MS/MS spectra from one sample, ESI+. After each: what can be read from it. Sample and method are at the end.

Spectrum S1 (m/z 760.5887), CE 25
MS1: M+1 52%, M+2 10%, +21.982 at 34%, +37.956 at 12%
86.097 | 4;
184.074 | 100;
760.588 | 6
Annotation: C42H83NO8P+; most likely C42H82NO8P as [M+H]+. No structure assigned. Likely class: Glycerophospholipids. Estimated probability 0.94. tR 10.7 min.
Peaks: 184.074 = C5H15NO4P+; 760.588 = C42H83NO8P+ precursor

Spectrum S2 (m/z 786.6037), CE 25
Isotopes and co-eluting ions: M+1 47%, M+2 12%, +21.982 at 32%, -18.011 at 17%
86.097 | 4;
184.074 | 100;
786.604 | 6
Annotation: Ion formula C44H85NO8P+; adduct and structure open. Estimated probability 1.00. tR 10.8 min.
Peaks: 86.097 = C5H12N+; 184.074 = C5H15NO4P+; 786.604 = C44H85NO8P+ precursor

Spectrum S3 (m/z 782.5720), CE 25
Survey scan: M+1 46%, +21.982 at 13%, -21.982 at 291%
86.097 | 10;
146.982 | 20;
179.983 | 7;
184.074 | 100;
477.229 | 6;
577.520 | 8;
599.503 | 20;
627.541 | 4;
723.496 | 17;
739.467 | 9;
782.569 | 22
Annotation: Ion formula C42H82NNaO8P+; adduct and structure open. Estimated probability 0.97. tR 10.7 min.
Peaks: 86.097 = C5H12N+; 146.982 = C2H5NaO4P+; 577.520 = C35H70NaO4+; 627.541 = C41H71O4+; 782.569 = C42H82NNaO8P+ precursor

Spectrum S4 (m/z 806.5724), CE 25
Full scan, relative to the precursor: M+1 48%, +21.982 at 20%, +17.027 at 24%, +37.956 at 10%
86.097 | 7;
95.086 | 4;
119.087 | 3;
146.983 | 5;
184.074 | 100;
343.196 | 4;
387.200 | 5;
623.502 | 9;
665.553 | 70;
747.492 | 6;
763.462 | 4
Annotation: Ion formula C46H81NO8P+; adduct and structure open. Likely class: Glycerophospholipids. Estimated probability 0.99. tR 10.8 min.
Peaks: 86.097 = C5H12N+; 95.086 = C7H11+; 184.074 = C5H15NO4P+; 387.200 = C26H27O3+

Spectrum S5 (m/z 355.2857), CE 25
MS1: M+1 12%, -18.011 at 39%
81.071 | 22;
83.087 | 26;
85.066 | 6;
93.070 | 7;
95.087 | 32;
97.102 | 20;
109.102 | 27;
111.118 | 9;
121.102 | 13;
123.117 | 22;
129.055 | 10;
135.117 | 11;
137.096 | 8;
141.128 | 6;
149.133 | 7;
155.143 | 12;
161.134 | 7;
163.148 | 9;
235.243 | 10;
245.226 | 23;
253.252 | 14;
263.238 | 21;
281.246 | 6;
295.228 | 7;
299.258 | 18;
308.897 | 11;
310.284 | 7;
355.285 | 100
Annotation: Ion formula C21H39O4+; adduct and structure open. Estimated probability 0.99. tR 10.7 min.
Peaks: 81.071 = C6H9+; 83.087 = C6H11+; 85.066 = C5H9O+; 93.070 = C7H9+; 95.087 = C7H11+; 97.102 = C7H13+; 109.102 = C8H13+; 111.118 = C8H15+; 121.102 = C9H13+; 123.117 = C9H15+; 129.055 = C6H9O3+; 135.117 = C10H15+; 137.096 = C9H13O+; 141.128 = C9H17O+; 155.143 = C10H19O+; 161.134 = C12H17+; 163.148 = C12H19+; 295.228 = C18H31O3+; 355.285 = C21H39O4+ precursor

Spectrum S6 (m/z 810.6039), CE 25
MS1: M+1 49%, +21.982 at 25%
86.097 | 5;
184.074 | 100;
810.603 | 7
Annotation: C46H85NO8P+; most likely C46H84NO8P as [M+H]+. No structure assigned. Likely class: Glycerophospholipids. Estimated probability 1.00. tR 10.8 min.
Peaks: 86.097 = C5H12N+; 184.074 = C5H15NO4P+; 810.603 = C46H85NO8P+ precursor

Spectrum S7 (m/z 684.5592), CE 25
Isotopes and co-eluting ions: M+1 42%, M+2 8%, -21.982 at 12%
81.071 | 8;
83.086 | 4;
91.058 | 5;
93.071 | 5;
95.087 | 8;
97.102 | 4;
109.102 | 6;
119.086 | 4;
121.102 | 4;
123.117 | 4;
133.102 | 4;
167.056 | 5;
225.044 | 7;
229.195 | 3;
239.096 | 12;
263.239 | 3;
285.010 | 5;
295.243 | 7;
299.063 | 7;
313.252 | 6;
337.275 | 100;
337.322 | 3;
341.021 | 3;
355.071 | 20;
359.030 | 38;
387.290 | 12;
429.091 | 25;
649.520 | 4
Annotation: Fragments are those of a diacylglycerol. Mass fits DG 18:2_22:5, C43H70O5, as [M+NH4]+. tR 10.8 min.
Peaks: 81.071 = C6H9+; 83.086 = C6H11+; 93.071 = C7H9+; 95.087 = C7H11+; 109.102 = C8H13+; 121.102 = C9H13+; 239.096 = C15H13NO2+•

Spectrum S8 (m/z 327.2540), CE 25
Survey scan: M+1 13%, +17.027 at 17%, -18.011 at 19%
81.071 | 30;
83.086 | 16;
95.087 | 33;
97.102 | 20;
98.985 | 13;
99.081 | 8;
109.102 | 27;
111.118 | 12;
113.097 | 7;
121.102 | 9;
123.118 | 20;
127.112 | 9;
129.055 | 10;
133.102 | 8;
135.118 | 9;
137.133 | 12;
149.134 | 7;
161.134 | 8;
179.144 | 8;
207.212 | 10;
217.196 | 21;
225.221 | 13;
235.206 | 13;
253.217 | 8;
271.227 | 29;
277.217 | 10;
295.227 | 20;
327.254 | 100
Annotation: Ion formula C19H35O4+; adduct and structure open. Estimated probability 0.97. tR 10.8 min.
Peaks: 81.071 = C6H9+; 83.086 = C6H11+; 95.087 = C7H11+; 97.102 = C7H13+; 99.081 = C6H11O+; 109.102 = C8H13+; 111.118 = C8H15+; 113.097 = C7H13O+; 121.102 = C9H13+; 123.118 = C9H15+; 127.112 = C8H15O+; 129.055 = C6H9O3+; 133.102 = C10H13+; 135.118 = C10H15+; 137.133 = C10H17+; 149.134 = C11H17+; 161.134 = C12H17+; 179.144 = C12H19O+; 207.212 = C15H27+; 217.196 = C16H25+; 277.217 = C18H29O2+; 327.254 = C19H35O4+ precursor

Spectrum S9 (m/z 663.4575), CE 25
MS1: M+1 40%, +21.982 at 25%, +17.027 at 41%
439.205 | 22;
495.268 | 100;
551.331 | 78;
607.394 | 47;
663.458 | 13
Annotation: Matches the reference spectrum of Tris(2,4-di-tert-butylphenyl)phosphate. Formula C42H63O4P, ion [M+H]+, structure C(C)(C)(C)c1cc(C(C)(C)C)ccc1OP(=O)(Oc1ccc(C(C)(C)C)cc1C(C)(C)C)Oc1ccc(C(C)(C)C)cc1C(C)(C)C. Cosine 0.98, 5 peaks. tR 10.7 min.
Peaks: 439.205 = C26H32O4P+; 495.268 = C30H40O4P+; 607.394 = C38H56O4P+; 663.458 = C42H64O4P+ precursor

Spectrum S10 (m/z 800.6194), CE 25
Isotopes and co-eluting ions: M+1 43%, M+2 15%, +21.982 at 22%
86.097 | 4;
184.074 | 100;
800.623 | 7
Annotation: C45H87NO8P+; most likely C45H86NO8P as [M+H]+. No structure assigned. Likely class: Glycerophospholipids. Estimated probability 0.98. tR 10.8 min.
Peaks: 184.074 = C5H15NO4P+; 800.623 = C45H87NO8P+ precursor

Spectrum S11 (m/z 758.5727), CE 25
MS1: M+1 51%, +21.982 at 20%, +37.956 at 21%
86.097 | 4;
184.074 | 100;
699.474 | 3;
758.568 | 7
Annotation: phosphatidylcholine; PC 34:2; C42H80NO8P; [M+H]+. Sum composition; the individual chains are not resolved. tR 10.8 min.
Peaks: 86.097 = C5H12N+; 184.074 = C5H15NO4P+; 758.568 = C42H81NO8P+ precursor

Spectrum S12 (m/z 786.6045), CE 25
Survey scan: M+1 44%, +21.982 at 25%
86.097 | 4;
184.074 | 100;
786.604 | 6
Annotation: Ion formula C44H85NO8P+; adduct and structure open. Estimated probability 1.00. tR 10.7 min.
Peaks: 184.074 = C5H15NO4P+; 786.604 = C44H85NO8P+ precursor

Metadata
Source: Mus musculus
MS platform: Thermo Q Exactive Plus Orbitrap
Sample metadata: material: liver; method: positive mode, reversed phase C18; treatment: high-fat diet; time: 16 weeks; genotype: wild type; chromatography: Reversed phase; ACQUITY UPLC CSH C18 (100 x 2.1mm,1.7um)
Project: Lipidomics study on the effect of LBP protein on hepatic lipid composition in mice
